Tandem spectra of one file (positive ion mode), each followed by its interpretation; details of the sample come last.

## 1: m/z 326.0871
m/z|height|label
150.0530|999|C8H8NO2+
151.0569|69|
326.0874|676|C14H16NO8+ (precursor)
Interpretation: Ion C14H16NO8+, likely [M+H]+ of C14H15NO8; structure open. Likely class: Organooxygen compounds. RT 0.5 min.

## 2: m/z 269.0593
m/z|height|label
85.0922|24|
98.9783|29|
124.0700|22|
155.0859|38|
155.9674|26|
180.0099|999|C8H6NO2S+ (loss of C3H7NO2)
181.0147|106|
182.0039|54|
208.0491|44|
223.0058|22|
228.9755|34|
230.8708|22|
252.0221|40|
253.0230|22|
269.0555|65|C11H13N2O4S+ (precursor)
Interpretation: Ion formula C11H13N2O4S+; adduct and structure open. RT 0.7 min.

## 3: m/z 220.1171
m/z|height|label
87.0775|12|
90.0507|259|
99.0000|15|
103.0730|32|
116.0319|36|
119.0421|12|
124.0739|29|C7H10NO+ (loss of C2H8O4)
142.0818|11|
156.1064|10|
166.0872|12|C9H12NO2+ (loss of 3 H2O)
174.1109|13|C8H16NO3+ (loss of CH2O2)
184.0934|118|
185.0978|12|
193.9841|12|
202.1071|172|C9H16NO4+ (loss of H2O)
213.9483|12|
214.9780|11|
220.1165|999|C9H18NO5+ (precursor)
Interpretation: Putatively pantothenic acid (C9H17NO5, [M+H]+): CC(C)(CO)C(O)C(=O)NCCC(=O)O. Compound class: Organic oxygen compounds > Organooxygen compounds. RT 0.9 min.

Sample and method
Organism: Homo sapiens
Mass spectrometer: maXis
Clinical group: healthy
Material: urine
Data set: DrugMetabolism
